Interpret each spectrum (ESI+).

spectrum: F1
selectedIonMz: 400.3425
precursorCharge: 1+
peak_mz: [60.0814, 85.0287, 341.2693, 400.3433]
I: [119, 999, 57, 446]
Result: Composition C23H46NO4+; not identified further. tR 5.7 min.
Peak assignments: m/z 60.0814 C3H10N+; m/z 85.0287 C4H5O2+; m/z 341.2693 C20H37O4+ (C3H9N lost); m/z 400.3433 C23H46NO4+ (precursor)

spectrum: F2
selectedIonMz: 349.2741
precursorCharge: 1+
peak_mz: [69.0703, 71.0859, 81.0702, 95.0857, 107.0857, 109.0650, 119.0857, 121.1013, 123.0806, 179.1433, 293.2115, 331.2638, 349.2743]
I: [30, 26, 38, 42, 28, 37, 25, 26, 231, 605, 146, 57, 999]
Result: C22H37O3+; most likely C22H36O3 as [M+H]+. No structure assigned. tR 5.8 min.
Candidates for C22H36O3 [M+H]+, with the chance of each: 12,15-Epoxy-13,14-dimethyleicosa-10,12,14-trienoic acid, CCCCCc1oc(C=CCCCCCCCCC(=O)O)c(C)c1C 0.27; something else 0.73
Peak assignments: m/z 69.0703 C5H9+; m/z 71.0859 C5H11+; m/z 81.0702 C6H9+; m/z 95.0857 C7H11+; m/z 107.0857 C8H11+; m/z 109.0650 C7H9O+; m/z 119.0857 C9H11+; m/z 121.1013 C9H13+; m/z 123.0806 C8H11O+; m/z 179.1433 C12H19O+; m/z 293.2115 C18H29O3+ (C4H8 lost); m/z 331.2638 C22H35O2+ (H2O lost); m/z 349.2743 C22H37O3+ (precursor)

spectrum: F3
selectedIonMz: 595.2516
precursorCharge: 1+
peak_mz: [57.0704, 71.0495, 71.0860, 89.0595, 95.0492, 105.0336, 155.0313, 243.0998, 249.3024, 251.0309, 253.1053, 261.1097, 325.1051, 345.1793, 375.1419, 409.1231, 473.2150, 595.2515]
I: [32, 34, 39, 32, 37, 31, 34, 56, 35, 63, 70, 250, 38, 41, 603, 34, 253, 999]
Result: C31H40NaO10+; most likely C31H40O10 as [M+Na]+. No structure assigned. tR 6.0 min.
Peak assignments: m/z 57.0704 C4H9+; m/z 71.0495 C4H7O+; m/z 71.0860 C5H11+; m/z 89.0595 C4H9O2+; m/z 95.0492 C6H7O+; m/z 105.0336 C7H5O+; m/z 155.0313 C5H8NaO4+; m/z 243.0998 C13H16NaO3+; m/z 251.0309 C13H8NaO4+; m/z 253.1053 C11H18NaO5+; m/z 261.1097 C13H18NaO4+; m/z 325.1051 C17H18NaO5+; m/z 375.1419 C18H24NaO7+; m/z 473.2150 C24H34NaO8+; m/z 595.2515 C31H40NaO10+ (precursor)

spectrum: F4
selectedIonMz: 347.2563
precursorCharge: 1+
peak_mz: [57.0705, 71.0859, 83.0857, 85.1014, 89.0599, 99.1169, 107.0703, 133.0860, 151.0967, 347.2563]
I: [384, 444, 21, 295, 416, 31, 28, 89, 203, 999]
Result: Composition C20H36NaO3+; not identified further. This ion alone may not settle the call. tR 6.1 min.
Peak assignments: m/z 57.0705 C4H9+; m/z 71.0859 C5H11+; m/z 83.0857 C6H11+; m/z 85.1014 C6H13+; m/z 99.1169 C7H15+; m/z 107.0703 C4H11O3+; m/z 347.2563 C20H36NaO3+ (precursor)

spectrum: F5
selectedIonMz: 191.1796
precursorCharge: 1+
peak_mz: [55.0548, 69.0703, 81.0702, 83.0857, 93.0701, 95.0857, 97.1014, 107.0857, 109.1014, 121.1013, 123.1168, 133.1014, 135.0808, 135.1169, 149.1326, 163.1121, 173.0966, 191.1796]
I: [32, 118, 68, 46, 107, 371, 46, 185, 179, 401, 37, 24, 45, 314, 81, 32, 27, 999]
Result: Composition C14H23+; not identified further. tR 6.3 min.
Peak assignments: m/z 55.0548 C4H7+; m/z 69.0703 C5H9+; m/z 81.0702 C6H9+; m/z 83.0857 C6H11+; m/z 93.0701 C7H9+ (C7H14 lost); m/z 95.0857 C7H11+ (C7H12 lost); m/z 97.1014 C7H13+ (C7H10 lost); m/z 107.0857 C8H11+ (C6H12 lost); m/z 109.1014 C8H13+ (C6H10 lost); m/z 121.1013 C9H13+ (C5H10 lost); m/z 123.1168 C9H15+ (C5H8 lost); m/z 133.1014 C10H13+ (C4H10 lost); m/z 135.1169 C10H15+ (C4H8 lost); m/z 149.1326 C11H17+ (C3H6 lost); m/z 191.1796 C14H23+ (precursor)

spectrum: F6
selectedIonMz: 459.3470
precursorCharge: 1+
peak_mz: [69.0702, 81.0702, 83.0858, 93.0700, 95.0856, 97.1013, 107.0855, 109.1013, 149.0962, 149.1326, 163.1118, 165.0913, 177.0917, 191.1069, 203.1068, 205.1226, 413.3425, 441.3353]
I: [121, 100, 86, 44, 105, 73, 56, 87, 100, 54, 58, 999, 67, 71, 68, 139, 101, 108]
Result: Composition C29H47O4+; not identified further. tR 6.4 min.
Peak assignments: m/z 69.0702 C5H9+; m/z 81.0702 C6H9+; m/z 83.0858 C6H11+; m/z 93.0700 C7H9+; m/z 95.0856 C7H11+; m/z 97.1013 C7H13+; m/z 107.0855 C8H11+; m/z 109.1013 C8H13+; m/z 149.0962 C10H13O+; m/z 149.1326 C11H17+; m/z 163.1118 C11H15O+; m/z 165.0913 C10H13O2+; m/z 177.0917 C11H13O2+; m/z 191.1069 C12H15O2+; m/z 203.1068 C13H15O2+; m/z 205.1226 C13H17O2+; m/z 413.3425 C28H45O2+ (CH2O2 lost)

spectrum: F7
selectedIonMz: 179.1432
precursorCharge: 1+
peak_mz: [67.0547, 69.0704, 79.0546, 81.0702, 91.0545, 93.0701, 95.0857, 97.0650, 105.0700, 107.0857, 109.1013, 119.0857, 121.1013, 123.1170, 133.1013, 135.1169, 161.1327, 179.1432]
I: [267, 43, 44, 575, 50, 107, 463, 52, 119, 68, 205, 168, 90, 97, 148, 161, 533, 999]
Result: Composition C12H19O+; not identified further. tR 6.4 min.
Peak assignments: m/z 67.0547 C5H7+; m/z 69.0704 C5H9+; m/z 79.0546 C6H7+; m/z 81.0702 C6H9+ (C6H10O lost); m/z 91.0545 C7H7+ (C5H12O lost); m/z 93.0701 C7H9+ (C5H10O lost); m/z 95.0857 C7H11+ (C5H8O lost); m/z 97.0650 C6H9O+ (C6H10 lost); m/z 105.0700 C8H9+ (C4H10O lost); m/z 107.0857 C8H11+ (C4H8O lost); m/z 109.1013 C8H13+ (C4H6O lost); m/z 119.0857 C9H11+ (C3H8O lost); m/z 121.1013 C9H13+ (C3H6O lost); m/z 123.1170 C9H15+ (C3H4O lost); m/z 133.1013 C10H13+ (C2H6O lost); m/z 135.1169 C10H15+ (C2H4O lost); m/z 161.1327 C12H17+ (H2O lost); m/z 179.1432 C12H19O+ (precursor)

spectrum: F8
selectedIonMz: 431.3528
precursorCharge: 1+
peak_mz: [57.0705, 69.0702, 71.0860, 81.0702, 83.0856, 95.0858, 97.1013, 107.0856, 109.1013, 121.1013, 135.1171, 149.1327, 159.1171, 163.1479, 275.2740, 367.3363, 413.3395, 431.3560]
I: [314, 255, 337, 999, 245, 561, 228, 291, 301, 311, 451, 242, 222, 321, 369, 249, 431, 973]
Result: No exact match. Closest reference: 22R-hydroxycholesterol (LMST01010086), CC(C)CCC(O)C(C)C1CCC2C3CC=C4CC(O)CCC4(C)C3CCC12C ([M+H-H2O]+ 385.3465), shifted by +46.0055 (+CH2O2). Ion formula C28H47O3+. The scaffold is a hypothesis. tR 6.5 min.
Peak assignments: m/z 57.0705 C4H9+; m/z 69.0702 C5H9+; m/z 71.0860 C5H11+; m/z 81.0702 C6H9+; m/z 83.0856 C6H11+; m/z 95.0858 C7H11+; m/z 97.1013 C7H13+; m/z 107.0856 C8H11+; m/z 109.1013 C8H13+; m/z 121.1013 C9H13+; m/z 135.1171 C10H15+; m/z 149.1327 C11H17+; m/z 159.1171 C12H15+; m/z 163.1479 C12H19+; m/z 367.3363 C27H43+ (CH2O2 + H2O lost); m/z 431.3560 C28H47O3+ (precursor)

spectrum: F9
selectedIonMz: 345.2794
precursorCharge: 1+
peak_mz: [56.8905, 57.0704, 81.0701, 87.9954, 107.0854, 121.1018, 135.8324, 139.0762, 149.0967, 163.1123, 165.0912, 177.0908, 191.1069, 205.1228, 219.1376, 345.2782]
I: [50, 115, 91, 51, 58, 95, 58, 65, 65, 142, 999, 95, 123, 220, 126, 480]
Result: Best ion formula, uncertain: C23H37O2+. tR 6.6 min.
Peak assignments: m/z 57.0704 C4H9+; m/z 81.0701 C6H9+; m/z 107.0854 C8H11+; m/z 121.1018 C9H13+; m/z 139.0762 C8H11O2+; m/z 149.0967 C10H13O+; m/z 163.1123 C11H15O+; m/z 165.0912 C10H13O2+; m/z 177.0908 C11H13O2+; m/z 191.1069 C12H15O2+; m/z 205.1228 C13H17O2+; m/z 219.1376 C14H19O2+; m/z 345.2782 C23H37O2+ (precursor)

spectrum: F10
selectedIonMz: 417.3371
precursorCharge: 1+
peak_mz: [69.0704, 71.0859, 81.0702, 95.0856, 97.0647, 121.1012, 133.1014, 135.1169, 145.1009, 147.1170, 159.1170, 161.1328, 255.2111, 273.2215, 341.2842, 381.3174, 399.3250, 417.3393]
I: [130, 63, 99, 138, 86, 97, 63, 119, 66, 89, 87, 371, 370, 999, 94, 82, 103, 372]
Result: C27H44O3, [M+H]+: Tigogenin or an isomer (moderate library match). CC1CCC2(OC1)OC1CC3C4CCC5CC(O)CCC5(C)C4CCC3(C)C1C2C. tR 6.7 min.
Peak assignments: m/z 69.0704 C5H9+; m/z 81.0702 C6H9+; m/z 95.0856 C7H11+; m/z 121.1012 C9H13+; m/z 133.1014 C10H13+; m/z 135.1169 C10H15+; m/z 145.1009 C11H13+; m/z 147.1170 C11H15+; m/z 159.1170 C12H15+; m/z 161.1328 C12H17+; m/z 255.2111 C19H27+; m/z 273.2215 C19H29O+; m/z 417.3393 C27H45O3+ (precursor)

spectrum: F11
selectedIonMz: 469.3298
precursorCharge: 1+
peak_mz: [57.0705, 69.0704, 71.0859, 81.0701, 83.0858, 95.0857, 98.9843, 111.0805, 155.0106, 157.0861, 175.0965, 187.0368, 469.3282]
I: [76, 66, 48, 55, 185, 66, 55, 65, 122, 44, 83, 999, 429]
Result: Composition C28H46NaO4+; not identified further. This ion alone may not settle the call. tR 6.7 min.
Peak assignments: m/z 57.0705 C4H9+; m/z 69.0704 C5H9+; m/z 71.0859 C5H11+; m/z 81.0701 C6H9+; m/z 83.0858 C6H11+; m/z 95.0857 C7H11+; m/z 111.0805 C7H11O+; m/z 157.0861 C8H13O3+; m/z 175.0965 C8H15O4+; m/z 187.0368 C9H8NaO3+; m/z 469.3282 C28H46NaO4+ (precursor)

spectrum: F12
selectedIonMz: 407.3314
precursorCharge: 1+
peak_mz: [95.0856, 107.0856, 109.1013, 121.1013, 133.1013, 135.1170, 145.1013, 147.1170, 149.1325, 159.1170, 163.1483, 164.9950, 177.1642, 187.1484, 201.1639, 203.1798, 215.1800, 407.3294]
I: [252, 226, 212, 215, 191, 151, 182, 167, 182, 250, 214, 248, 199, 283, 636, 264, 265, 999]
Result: Composition C29H43O+; not identified further. tR 6.7 min.
Peak assignments: m/z 95.0856 C7H11+; m/z 107.0856 C8H11+; m/z 109.1013 C8H13+; m/z 121.1013 C9H13+; m/z 133.1013 C10H13+; m/z 135.1170 C10H15+; m/z 145.1013 C11H13+; m/z 147.1170 C11H15+; m/z 149.1325 C11H17+; m/z 159.1170 C12H15+; m/z 163.1483 C12H19+; m/z 177.1642 C13H21+; m/z 187.1484 C14H19+; m/z 201.1639 C15H21+; m/z 203.1798 C15H23+; m/z 215.1800 C16H23+; m/z 407.3294 C29H43O+ (precursor)

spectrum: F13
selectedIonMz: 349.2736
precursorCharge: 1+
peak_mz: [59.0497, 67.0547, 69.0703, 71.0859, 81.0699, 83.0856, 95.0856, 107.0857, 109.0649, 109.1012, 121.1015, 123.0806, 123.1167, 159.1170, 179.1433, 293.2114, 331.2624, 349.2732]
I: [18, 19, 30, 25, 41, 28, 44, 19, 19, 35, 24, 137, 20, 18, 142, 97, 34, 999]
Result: Best formula C22H36O3 as [M+H]+; not identified further. tR 6.8 min.
Peak assignments: m/z 59.0497 C3H7O+; m/z 67.0547 C5H7+; m/z 69.0703 C5H9+; m/z 71.0859 C5H11+; m/z 81.0699 C6H9+; m/z 83.0856 C6H11+; m/z 95.0856 C7H11+; m/z 107.0857 C8H11+; m/z 109.0649 C7H9O+; m/z 109.1012 C8H13+; m/z 121.1015 C9H13+; m/z 123.0806 C8H11O+; m/z 123.1167 C9H15+; m/z 159.1170 C12H15+; m/z 179.1433 C12H19O+; m/z 293.2114 C18H29O3+ (C4H8 lost); m/z 349.2732 C22H37O3+ (precursor)

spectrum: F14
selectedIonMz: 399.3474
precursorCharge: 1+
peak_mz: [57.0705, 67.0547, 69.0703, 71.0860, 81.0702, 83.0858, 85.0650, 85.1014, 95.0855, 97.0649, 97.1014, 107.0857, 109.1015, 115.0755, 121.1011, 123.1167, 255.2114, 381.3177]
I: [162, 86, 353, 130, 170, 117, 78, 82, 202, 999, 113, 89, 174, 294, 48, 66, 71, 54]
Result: C24H47O4+; most likely C24H46O4 as [M+H]+. No structure assigned. tR 6.8 min.
Peak assignments: m/z 57.0705 C4H9+; m/z 67.0547 C5H7+; m/z 69.0703 C5H9+; m/z 71.0860 C5H11+; m/z 81.0702 C6H9+; m/z 83.0858 C6H11+; m/z 85.0650 C5H9O+; m/z 85.1014 C6H13+; m/z 95.0855 C7H11+; m/z 97.0649 C6H9O+; m/z 97.1014 C7H13+; m/z 107.0857 C8H11+; m/z 109.1015 C8H13+; m/z 115.0755 C6H11O2+; m/z 121.1011 C9H13+; m/z 123.1167 C9H15+

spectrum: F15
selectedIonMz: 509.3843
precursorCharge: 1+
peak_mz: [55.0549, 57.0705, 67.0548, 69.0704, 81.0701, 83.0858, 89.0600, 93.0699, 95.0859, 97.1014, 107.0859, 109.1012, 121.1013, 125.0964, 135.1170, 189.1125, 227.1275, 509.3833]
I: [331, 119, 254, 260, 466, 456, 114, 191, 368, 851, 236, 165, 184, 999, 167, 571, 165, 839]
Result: Best ion formula, uncertain: C30H53O6+. tR 6.9 min.
Peak assignments: m/z 55.0549 C4H7+; m/z 57.0705 C4H9+; m/z 67.0548 C5H7+; m/z 69.0704 C5H9+; m/z 81.0701 C6H9+; m/z 83.0858 C6H11+; m/z 93.0699 C7H9+; m/z 95.0859 C7H11+; m/z 97.1014 C7H13+; m/z 107.0859 C8H11+; m/z 109.1012 C8H13+; m/z 121.1013 C9H13+; m/z 125.0964 C8H13O+; m/z 135.1170 C10H15+; m/z 189.1125 C9H17O4+; m/z 227.1275 C12H19O4+; m/z 509.3833 C30H53O6+ (precursor)

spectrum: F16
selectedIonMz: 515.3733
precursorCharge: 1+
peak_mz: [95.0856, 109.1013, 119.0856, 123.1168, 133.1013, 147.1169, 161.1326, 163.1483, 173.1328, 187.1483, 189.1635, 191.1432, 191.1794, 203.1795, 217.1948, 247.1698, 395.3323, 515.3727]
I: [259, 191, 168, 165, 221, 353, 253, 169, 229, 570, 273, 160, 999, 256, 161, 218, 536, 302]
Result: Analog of Platanic acid (CC(=O)C1CCC2(C(=O)O)CCC3(C)C(CCC4C5(C)CCC(O)C(C)(C)C5CCC43C)C12); mass difference +56.0262, +C3H4O. So [M+H]+ of C32H50O5. The scaffold is a hypothesis. tR 6.9 min.
Peak assignments: m/z 95.0856 C7H11+; m/z 109.1013 C8H13+; m/z 119.0856 C9H11+; m/z 123.1168 C9H15+; m/z 133.1013 C10H13+; m/z 147.1169 C11H15+; m/z 161.1326 C12H17+; m/z 163.1483 C12H19+; m/z 173.1328 C13H17+; m/z 187.1483 C14H19+; m/z 189.1635 C14H21+; m/z 191.1432 C13H19O+; m/z 191.1794 C14H23+; m/z 203.1795 C15H23+; m/z 217.1948 C16H25+; m/z 247.1698 C16H23O2+; m/z 395.3323 C28H43O+; m/z 515.3727 C32H51O5+ (precursor)

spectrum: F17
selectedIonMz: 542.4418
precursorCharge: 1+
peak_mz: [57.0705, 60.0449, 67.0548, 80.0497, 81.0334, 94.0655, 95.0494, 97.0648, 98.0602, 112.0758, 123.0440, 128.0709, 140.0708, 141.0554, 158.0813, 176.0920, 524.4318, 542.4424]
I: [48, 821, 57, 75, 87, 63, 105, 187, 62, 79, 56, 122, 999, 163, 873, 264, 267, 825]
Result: Best ion formula, uncertain: C31H60NO6+. tR 7.0 min.
Peak assignments: m/z 57.0705 C4H9+; m/z 60.0449 C2H6NO+; m/z 67.0548 C5H7+; m/z 80.0497 C5H6N+; m/z 81.0334 C5H5O+; m/z 94.0655 C6H8N+; m/z 95.0494 C6H7O+; m/z 97.0648 C6H9O+; m/z 98.0602 C5H8NO+; m/z 112.0758 C6H10NO+; m/z 123.0440 C7H7O2+; m/z 128.0709 C6H10NO2+; m/z 140.0708 C7H10NO2+; m/z 141.0554 C7H9O3+; m/z 158.0813 C7H12NO3+; m/z 176.0920 C7H14NO4+; m/z 524.4318 C31H58NO5+ (H2O lost); m/z 542.4424 C31H60NO6+ (precursor)

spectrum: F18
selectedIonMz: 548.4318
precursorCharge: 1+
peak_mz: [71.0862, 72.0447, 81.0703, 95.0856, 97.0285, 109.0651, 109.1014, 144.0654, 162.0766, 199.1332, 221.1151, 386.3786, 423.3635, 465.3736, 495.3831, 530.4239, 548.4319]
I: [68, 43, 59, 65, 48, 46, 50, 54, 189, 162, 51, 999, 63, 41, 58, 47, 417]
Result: Best ion formula, uncertain: C33H58NO5+. tR 7.0 min.
Peak assignments: m/z 71.0862 C5H11+; m/z 72.0447 C3H6NO+; m/z 81.0703 C6H9+; m/z 95.0856 C7H11+; m/z 97.0285 C5H5O2+; m/z 109.0651 C7H9O+; m/z 109.1014 C8H13+; m/z 144.0654 C6H10NO3+; m/z 162.0766 C6H12NO4+; m/z 199.1332 C11H19O3+; m/z 386.3786 C27H48N+; m/z 423.3635 C30H47O+; m/z 465.3736 C32H49O2+ (CH9NO3 lost); m/z 495.3831 C33H51O3+ (2 H2O + NH3 lost); m/z 548.4319 C33H58NO5+ (precursor)

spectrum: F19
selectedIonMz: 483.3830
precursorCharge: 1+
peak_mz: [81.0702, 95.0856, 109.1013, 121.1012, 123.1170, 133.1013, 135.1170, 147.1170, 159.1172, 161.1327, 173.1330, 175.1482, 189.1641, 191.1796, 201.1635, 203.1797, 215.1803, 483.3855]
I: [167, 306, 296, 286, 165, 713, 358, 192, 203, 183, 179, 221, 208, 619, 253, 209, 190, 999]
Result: C32H51O3+; most likely C32H50O3 as [M+H]+. No structure assigned. tR 7.3 min.
Peak assignments: m/z 81.0702 C6H9+; m/z 95.0856 C7H11+; m/z 109.1013 C8H13+; m/z 121.1012 C9H13+; m/z 123.1170 C9H15+; m/z 133.1013 C10H13+; m/z 135.1170 C10H15+; m/z 147.1170 C11H15+; m/z 159.1172 C12H15+; m/z 161.1327 C12H17+; m/z 173.1330 C13H17+; m/z 175.1482 C13H19+; m/z 189.1641 C14H21+; m/z 191.1796 C14H23+; m/z 201.1635 C15H21+; m/z 203.1797 C15H23+; m/z 215.1803 C16H23+; m/z 483.3855 C32H51O3+ (precursor)

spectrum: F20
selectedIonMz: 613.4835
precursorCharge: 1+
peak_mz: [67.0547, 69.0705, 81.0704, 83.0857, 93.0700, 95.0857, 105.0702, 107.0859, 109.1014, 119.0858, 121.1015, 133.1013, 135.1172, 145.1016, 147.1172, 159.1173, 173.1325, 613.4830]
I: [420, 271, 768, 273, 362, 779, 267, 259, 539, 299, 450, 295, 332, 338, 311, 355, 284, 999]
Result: C39H65O5+; most likely C39H64O5 as [M+H]+. No structure assigned. tR 7.4 min.
Peak assignments: m/z 67.0547 C5H7+; m/z 69.0705 C5H9+; m/z 81.0704 C6H9+; m/z 83.0857 C6H11+; m/z 93.0700 C7H9+; m/z 95.0857 C7H11+; m/z 105.0702 C8H9+; m/z 107.0859 C8H11+; m/z 109.1014 C8H13+; m/z 119.0858 C9H11+; m/z 121.1015 C9H13+; m/z 133.1013 C10H13+; m/z 135.1172 C10H15+; m/z 145.1016 C11H13+; m/z 147.1172 C11H15+; m/z 159.1173 C12H15+; m/z 173.1325 C13H17+; m/z 613.4830 C39H65O5+ (precursor)

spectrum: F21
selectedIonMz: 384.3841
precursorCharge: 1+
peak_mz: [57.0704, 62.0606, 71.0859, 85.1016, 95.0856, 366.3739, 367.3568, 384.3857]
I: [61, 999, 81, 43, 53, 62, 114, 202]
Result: NAE 22:0, C24H49NO2, [M+H]+; N-acylethanolamine by its class-specific fragments. tR 7.5 min.
Peak assignments: m/z 57.0704 C4H9+; m/z 62.0606 C2H8NO+; m/z 71.0859 C5H11+; m/z 85.1016 C6H13+; m/z 95.0856 C7H11+; m/z 366.3739 C24H48NO+ (H2O lost); m/z 367.3568 C24H47O2+ (NH3 lost); m/z 384.3857 C24H50NO2+ (precursor)

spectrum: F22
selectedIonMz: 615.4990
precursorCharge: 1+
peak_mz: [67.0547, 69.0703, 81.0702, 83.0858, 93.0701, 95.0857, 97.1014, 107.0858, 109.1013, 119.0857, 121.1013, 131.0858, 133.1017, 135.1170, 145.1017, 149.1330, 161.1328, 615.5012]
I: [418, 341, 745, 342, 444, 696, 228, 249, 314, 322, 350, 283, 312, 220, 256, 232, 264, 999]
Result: C39H67O5+; most likely C39H66O5 as [M+H]+. No structure assigned. tR 7.6 min.
Peak assignments: m/z 67.0547 C5H7+; m/z 69.0703 C5H9+; m/z 81.0702 C6H9+; m/z 83.0858 C6H11+; m/z 93.0701 C7H9+; m/z 95.0857 C7H11+; m/z 97.1014 C7H13+; m/z 107.0858 C8H11+; m/z 109.1013 C8H13+; m/z 119.0857 C9H11+; m/z 121.1013 C9H13+; m/z 131.0858 C10H11+; m/z 133.1017 C10H13+; m/z 135.1170 C10H15+; m/z 145.1017 C11H13+; m/z 149.1330 C11H17+; m/z 161.1328 C12H17+; m/z 615.5012 C39H67O5+ (precursor)

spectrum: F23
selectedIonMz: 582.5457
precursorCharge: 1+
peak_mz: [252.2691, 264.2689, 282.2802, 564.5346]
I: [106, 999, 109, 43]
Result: [M+H]+ of Cer 36:1;O3, C36H71NO4. tR 7.6 min.
Peak assignments: m/z 252.2691 C17H34N+; m/z 264.2689 C18H34N+; m/z 282.2802 C18H36NO+; m/z 564.5346 C36H70NO3+ (H2O lost)

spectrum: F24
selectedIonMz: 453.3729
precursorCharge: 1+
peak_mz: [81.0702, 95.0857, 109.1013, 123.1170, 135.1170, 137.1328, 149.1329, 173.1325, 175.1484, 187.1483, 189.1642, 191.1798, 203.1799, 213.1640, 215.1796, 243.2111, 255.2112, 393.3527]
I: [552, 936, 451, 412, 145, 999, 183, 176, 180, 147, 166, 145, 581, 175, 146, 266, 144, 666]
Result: Composition C31H49O2+; not identified further. tR 7.6 min.
Peak assignments: m/z 81.0702 C6H9+; m/z 95.0857 C7H11+; m/z 109.1013 C8H13+; m/z 123.1170 C9H15+; m/z 135.1170 C10H15+; m/z 137.1328 C10H17+; m/z 149.1329 C11H17+; m/z 173.1325 C13H17+; m/z 175.1484 C13H19+; m/z 187.1483 C14H19+; m/z 189.1642 C14H21+; m/z 191.1798 C14H23+; m/z 203.1799 C15H23+; m/z 213.1640 C16H21+; m/z 215.1796 C16H23+; m/z 243.2111 C18H27+; m/z 255.2112 C19H27+; m/z 393.3527 C29H45+ (C2H4O2 lost)

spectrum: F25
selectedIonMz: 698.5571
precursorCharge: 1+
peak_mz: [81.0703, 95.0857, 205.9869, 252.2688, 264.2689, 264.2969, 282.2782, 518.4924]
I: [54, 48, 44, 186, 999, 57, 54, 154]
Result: Level 3: HexCer 18:1;O2/16:1 | C40H75NO8 | [M+H]+. tR 7.7 min.
Peak assignments: m/z 81.0703 C6H9+; m/z 95.0857 C7H11+; m/z 252.2688 C17H34N+; m/z 264.2689 C18H34N+; m/z 518.4924 C34H64NO2+

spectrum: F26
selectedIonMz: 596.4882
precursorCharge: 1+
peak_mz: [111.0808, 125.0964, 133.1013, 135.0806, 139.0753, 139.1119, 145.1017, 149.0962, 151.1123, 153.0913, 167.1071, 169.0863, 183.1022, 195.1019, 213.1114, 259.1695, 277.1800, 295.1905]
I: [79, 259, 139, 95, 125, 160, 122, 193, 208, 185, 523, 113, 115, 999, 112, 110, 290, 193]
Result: C35H66NO6+; most likely C35H62O6 as [M+NH4]+. No structure assigned. tR 7.7 min.
Peak assignments: m/z 111.0808 C7H11O+; m/z 125.0964 C8H13O+; m/z 133.1013 C10H13+; m/z 135.0806 C9H11O+; m/z 139.0753 C8H11O2+; m/z 139.1119 C9H15O+; m/z 145.1017 C11H13+; m/z 149.0962 C10H13O+; m/z 151.1123 C10H15O+; m/z 153.0913 C9H13O2+; m/z 167.1071 C10H15O2+; m/z 169.0863 C9H13O3+; m/z 183.1022 C10H15O3+; m/z 195.1019 C11H15O3+; m/z 259.1695 C17H23O2+; m/z 277.1800 C17H25O3+; m/z 295.1905 C17H27O4+

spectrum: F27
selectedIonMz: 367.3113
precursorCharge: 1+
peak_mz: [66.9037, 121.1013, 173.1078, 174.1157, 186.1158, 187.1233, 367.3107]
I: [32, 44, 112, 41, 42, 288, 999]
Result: Ion C25H39N2+; neutral C25H38N2, RDBE 8; structure open. tR 7.7 min.
Peak assignments: m/z 121.1013 C9H13+; m/z 173.1078 C11H13N2+; m/z 174.1157 C11H14N2+•; m/z 186.1158 C12H14N2+•; m/z 187.1233 C12H15N2+; m/z 367.3107 C25H39N2+ (precursor)

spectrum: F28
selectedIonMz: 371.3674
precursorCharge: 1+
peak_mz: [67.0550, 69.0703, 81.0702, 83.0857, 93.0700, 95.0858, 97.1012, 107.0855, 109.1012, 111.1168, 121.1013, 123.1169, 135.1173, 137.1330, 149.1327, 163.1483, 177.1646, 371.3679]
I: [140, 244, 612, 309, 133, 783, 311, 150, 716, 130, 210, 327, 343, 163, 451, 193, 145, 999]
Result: Composition C27H47+; not identified further. tR 8.1 min.
Peak assignments: m/z 67.0550 C5H7+; m/z 69.0703 C5H9+; m/z 81.0702 C6H9+; m/z 83.0857 C6H11+; m/z 93.0700 C7H9+; m/z 95.0858 C7H11+; m/z 97.1012 C7H13+; m/z 107.0855 C8H11+; m/z 109.1012 C8H13+; m/z 111.1168 C8H15+; m/z 121.1013 C9H13+; m/z 123.1169 C9H15+; m/z 135.1173 C10H15+; m/z 137.1330 C10H17+; m/z 149.1327 C11H17+; m/z 163.1483 C12H19+; m/z 177.1646 C13H21+; m/z 371.3679 C27H47+ (precursor)

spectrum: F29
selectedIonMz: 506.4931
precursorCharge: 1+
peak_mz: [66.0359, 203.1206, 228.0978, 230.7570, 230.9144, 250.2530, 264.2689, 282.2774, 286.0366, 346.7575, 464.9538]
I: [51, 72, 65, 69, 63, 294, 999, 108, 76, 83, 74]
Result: Cer 18:1;O2/15:0, C33H65NO3, [M+H-H2O]+; ceramide by its class-specific fragments. Double-bond positions are not determined. tR 8.2 min.
Peak assignments: m/z 250.2530 C17H32N+; m/z 264.2689 C18H34N+

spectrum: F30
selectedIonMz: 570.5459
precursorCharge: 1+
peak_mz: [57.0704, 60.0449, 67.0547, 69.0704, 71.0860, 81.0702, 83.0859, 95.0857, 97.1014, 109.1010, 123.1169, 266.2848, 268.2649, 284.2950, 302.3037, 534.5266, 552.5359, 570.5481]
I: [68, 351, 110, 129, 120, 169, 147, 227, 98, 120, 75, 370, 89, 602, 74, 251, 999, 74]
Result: C35H72NO4+; most likely C35H71NO4 as [M+H]+. No structure assigned. Likely class: Sphingolipids. tR 8.3 min.
Peak assignments: m/z 57.0704 C4H9+; m/z 60.0449 C2H6NO+; m/z 67.0547 C5H7+; m/z 69.0704 C5H9+; m/z 71.0860 C5H11+; m/z 81.0702 C6H9+; m/z 83.0859 C6H11+; m/z 95.0857 C7H11+; m/z 97.1014 C7H13+; m/z 109.1010 C8H13+; m/z 123.1169 C9H15+; m/z 266.2848 C18H36N+; m/z 284.2950 C18H38NO+; m/z 534.5266 C35H68NO2+ (2 H2O lost); m/z 552.5359 C35H70NO3+ (H2O lost); m/z 570.5481 C35H72NO4+ (precursor)

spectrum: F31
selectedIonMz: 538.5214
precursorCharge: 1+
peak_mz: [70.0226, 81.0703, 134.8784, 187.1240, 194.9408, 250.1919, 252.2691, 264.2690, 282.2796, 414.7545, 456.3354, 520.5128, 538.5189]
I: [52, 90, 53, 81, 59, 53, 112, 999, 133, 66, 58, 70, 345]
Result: Head-group and chain ions give ceramide: Cer 18:1;O2/16:0, C34H67NO3, [M+H]+. tR 8.4 min.
Peak assignments: m/z 81.0703 C6H9+; m/z 252.2691 C17H34N+; m/z 264.2690 C18H34N+; m/z 282.2796 C18H36NO+; m/z 538.5189 C34H68NO3+ (precursor)

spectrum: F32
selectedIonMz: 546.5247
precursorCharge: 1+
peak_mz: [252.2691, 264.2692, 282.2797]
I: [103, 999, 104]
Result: Lipid: Cer 18:1;O2/18:1 (C36H69NO3, [M+H-H2O]+). Double-bond positions are not determined. tR 8.4 min.
Peak assignments: m/z 252.2691 C17H34N+; m/z 264.2692 C18H34N+; m/z 282.2797 C18H36NO+

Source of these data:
Organism: Homo sapiens
Acquired on: Q Exactive
Study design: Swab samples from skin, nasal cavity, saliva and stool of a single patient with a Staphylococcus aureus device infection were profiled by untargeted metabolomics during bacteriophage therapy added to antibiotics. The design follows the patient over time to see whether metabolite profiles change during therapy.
This injection: material: feces swab; treatment: bacteriophage therapy with antibiotics; method: C18 reverse phase, positive ESI, Q Exactive; time: day 10; extract: ethanol-water (9:1); clinical group: Staphylococcus aureus device infection
Study: Bacteriophage
